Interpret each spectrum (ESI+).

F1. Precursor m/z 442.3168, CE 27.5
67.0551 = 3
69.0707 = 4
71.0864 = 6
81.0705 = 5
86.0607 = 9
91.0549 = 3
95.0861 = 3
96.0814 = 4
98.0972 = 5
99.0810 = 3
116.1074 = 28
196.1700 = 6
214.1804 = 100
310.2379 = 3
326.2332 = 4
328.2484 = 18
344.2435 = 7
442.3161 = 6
Ion C24H44NO6+, likely [M+H]+ of C24H43NO6; structure open.
Peak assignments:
- m/z 442.3161 precursor
- m/z 344.2435 C18H34NO5+ (C6H10O lost)
- m/z 328.2484 C18H34NO4+
- m/z 326.2332 C18H32NO4+
- m/z 214.1804 C12H24NO2+
- m/z 196.1700 C12H22NO+
- m/z 116.1074 C6H14NO+
- m/z 98.0972 C6H12N+
- m/z 86.0607 C4H8NO+
- m/z 81.0705 C6H9+
- m/z 71.0864 C5H11+
- m/z 69.0707 C5H9+

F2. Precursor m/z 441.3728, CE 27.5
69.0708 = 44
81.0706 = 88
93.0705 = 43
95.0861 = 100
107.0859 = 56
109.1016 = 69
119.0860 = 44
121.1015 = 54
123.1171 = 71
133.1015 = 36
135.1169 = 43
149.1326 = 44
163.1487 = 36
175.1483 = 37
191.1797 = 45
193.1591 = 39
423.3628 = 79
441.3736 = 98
Ion C30H49O2+, likely [M+H]+ of C30H48O2; structure open. Likely class: Prenol lipids.
Candidates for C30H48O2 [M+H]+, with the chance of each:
- allobetulone, CC1(C)CCC23CCC4(C)C(CCC5C6(C)CCC(=O)C(C)(C)C6CCC54C)C2C1OC3: 0.08
- Canophyllal, CC1C(=O)CCC2C1(C)CCC1C2(C)CCC2(C)C3CC(C)(C)CCC3(C=O)CCC12C: 0.06
- other: 0.86
Peak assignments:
- m/z 441.3736 precursor
- m/z 423.3628 C30H47O+ (H2O lost)
- m/z 193.1591 C13H21O+
- m/z 191.1797 C14H23+
- m/z 175.1483 C13H19+
- m/z 163.1487 C12H19+
- m/z 149.1326 C11H17+
- m/z 135.1169 C10H15+
- m/z 133.1015 C10H13+
- m/z 123.1171 C9H15+
- m/z 121.1015 C9H13+
- m/z 119.0860 C9H11+
- m/z 109.1016 C8H13+
- m/z 107.0859 C8H11+
- m/z 95.0861 C7H11+
- m/z 93.0705 C7H9+
- m/z 81.0706 C6H9+
- m/z 69.0708 C5H9+

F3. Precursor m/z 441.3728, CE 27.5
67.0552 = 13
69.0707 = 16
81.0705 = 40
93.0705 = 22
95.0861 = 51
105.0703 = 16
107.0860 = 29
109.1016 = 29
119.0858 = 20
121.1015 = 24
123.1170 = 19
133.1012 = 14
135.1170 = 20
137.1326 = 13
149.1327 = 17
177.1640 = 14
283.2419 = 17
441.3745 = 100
The ion is C30H49O2+. Likely class: Prenol lipids.
Candidates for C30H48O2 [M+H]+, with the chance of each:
- allobetulone, CC1(C)CCC23CCC4(C)C(CCC5C6(C)CCC(=O)C(C)(C)C6CCC54C)C2C1OC3: 0.08
- Betulinaldehyde, C=C(C)C1CCC2(C=O)CCC3(C)C(CCC4C5(C)CCC(O)C(C)(C)C5CCC43C)C12: 0.04
- CC1(C)CCC23CCC4(C)C(CCC5C6(C)C(=O)CCC(C)(C)C6CCC54C)C2C1OC3: 0.04
- C=C(C=O)C1CCC2(C)CCC3(C)C(CCC4C5(C)CCC(O)C(C)(C)C5CCC43C)C12: 0.03
- other: 0.81
Peak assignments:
- m/z 441.3745 precursor
- m/z 283.2419 C21H31+
- m/z 177.1640 C13H21+
- m/z 149.1327 C11H17+
- m/z 137.1326 C10H17+
- m/z 135.1170 C10H15+
- m/z 133.1012 C10H13+
- m/z 123.1170 C9H15+
- m/z 121.1015 C9H13+
- m/z 119.0858 C9H11+
- m/z 109.1016 C8H13+
- m/z 107.0860 C8H11+
- m/z 105.0703 C8H9+
- m/z 95.0861 C7H11+
- m/z 93.0705 C7H9+
- m/z 81.0705 C6H9+
- m/z 69.0707 C5H9+
- m/z 67.0552 C5H7+

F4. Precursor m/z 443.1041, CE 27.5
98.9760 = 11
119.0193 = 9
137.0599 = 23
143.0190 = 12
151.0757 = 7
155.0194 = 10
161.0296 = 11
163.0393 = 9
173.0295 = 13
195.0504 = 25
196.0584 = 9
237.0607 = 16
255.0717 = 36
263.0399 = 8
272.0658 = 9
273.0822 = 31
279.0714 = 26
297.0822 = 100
No confident match or formula.

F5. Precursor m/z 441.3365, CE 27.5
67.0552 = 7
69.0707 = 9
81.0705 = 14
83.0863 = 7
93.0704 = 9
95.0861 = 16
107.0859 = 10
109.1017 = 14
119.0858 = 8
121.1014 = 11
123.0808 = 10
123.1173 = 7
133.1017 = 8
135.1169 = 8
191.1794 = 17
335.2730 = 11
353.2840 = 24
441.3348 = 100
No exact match. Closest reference: enoxolone, CC1(C(=O)O)CCC2(C)CCC3(C)C(=CC(=O)C4C5(C)CCC(O)C(C)(C)C5CCC43C)C2C1 ([M+H-H2O]+ 453.3363), shifted by -12.0000 (-C). (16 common, 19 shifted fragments) That gives C29H45O3+. Treat the relationship as a lead only.
Peak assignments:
- m/z 441.3348 precursor
- m/z 135.1169 C10H15+
- m/z 133.1017 C10H13+
- m/z 123.1173 C9H15+
- m/z 123.0808 C8H11O+
- m/z 121.1014 C9H13+
- m/z 119.0858 C9H11+
- m/z 109.1017 C8H13+
- m/z 107.0859 C8H11+
- m/z 95.0861 C7H11+
- m/z 93.0704 C7H9+
- m/z 83.0863 C6H11+
- m/z 81.0705 C6H9+
- m/z 69.0707 C5H9+
- m/z 67.0552 C5H7+

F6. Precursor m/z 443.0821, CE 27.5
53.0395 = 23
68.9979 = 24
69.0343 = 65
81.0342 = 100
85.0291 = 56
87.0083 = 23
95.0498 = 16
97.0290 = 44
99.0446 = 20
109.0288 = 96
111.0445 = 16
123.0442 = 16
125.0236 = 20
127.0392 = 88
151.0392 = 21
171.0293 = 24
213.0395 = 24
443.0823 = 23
Tentative composition C18H19O13+.
Peak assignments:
- m/z 443.0823 precursor
- m/z 213.0395 C9H9O6+
- m/z 171.0293 C7H7O5+
- m/z 151.0392 C8H7O3+
- m/z 127.0392 C6H7O3+
- m/z 125.0236 C6H5O3+
- m/z 123.0442 C7H7O2+
- m/z 111.0445 C6H7O2+
- m/z 109.0288 C6H5O2+
- m/z 99.0446 C5H7O2+
- m/z 97.0290 C5H5O2+
- m/z 95.0498 C6H7O+
- m/z 87.0083 C3H3O3+
- m/z 85.0291 C4H5O2+
- m/z 81.0342 C5H5O+
- m/z 69.0343 C4H5O+
- m/z 68.9979 C3HO2+
- m/z 53.0395 C4H5+

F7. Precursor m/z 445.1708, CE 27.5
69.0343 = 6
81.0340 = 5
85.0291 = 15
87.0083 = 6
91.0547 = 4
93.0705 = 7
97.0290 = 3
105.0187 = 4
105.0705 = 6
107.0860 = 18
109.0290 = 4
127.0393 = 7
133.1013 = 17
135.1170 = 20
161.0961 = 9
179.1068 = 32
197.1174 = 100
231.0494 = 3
Ion C20H29O11+, likely [M+H]+ of C20H28O11; structure open.
Candidates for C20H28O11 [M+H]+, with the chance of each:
- CC1(C)CC(OC2OC(COC(=O)CC(=O)O)C(O)C(O)C2O)CC2(C)OC(=O)C=C12 (in silico): 0.11
- other: 0.89
Peak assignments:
- m/z 197.1174 C11H17O3+
- m/z 179.1068 C11H15O2+
- m/z 161.0961 C11H13O+
- m/z 135.1170 C10H15+
- m/z 133.1013 C10H13+
- m/z 127.0393 C6H7O3+
- m/z 109.0290 C6H5O2+
- m/z 107.0860 C8H11+
- m/z 105.0705 C8H9+
- m/z 105.0187 C3H5O4+
- m/z 93.0705 C7H9+
- m/z 87.0083 C3H3O3+
- m/z 85.0291 C4H5O2+
- m/z 81.0340 C5H5O+
- m/z 69.0343 C4H5O+

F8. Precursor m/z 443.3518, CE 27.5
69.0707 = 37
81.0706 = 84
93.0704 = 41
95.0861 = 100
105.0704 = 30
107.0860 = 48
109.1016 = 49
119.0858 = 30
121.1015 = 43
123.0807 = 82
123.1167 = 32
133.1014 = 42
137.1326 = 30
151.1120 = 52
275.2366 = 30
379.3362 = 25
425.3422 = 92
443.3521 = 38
The ion is C29H47O3+.
Peak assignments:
- m/z 443.3521 precursor
- m/z 425.3422 C29H45O2+ (H2O lost)
- m/z 379.3362 C28H43+ (CH2O2 + H2O lost)
- m/z 151.1120 C10H15O+
- m/z 137.1326 C10H17+
- m/z 133.1014 C10H13+
- m/z 123.1167 C9H15+
- m/z 123.0807 C8H11O+
- m/z 121.1015 C9H13+
- m/z 119.0858 C9H11+
- m/z 109.1016 C8H13+
- m/z 107.0860 C8H11+
- m/z 105.0704 C8H9+
- m/z 95.0861 C7H11+
- m/z 93.0704 C7H9+
- m/z 81.0706 C6H9+
- m/z 69.0707 C5H9+

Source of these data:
Source given for the study: Adiantum capillus-veneris
Acquired on: Q Exactive
Study: Reference metabolome of Adiantum capillus-veneris, several tissues, redundant spectra removed
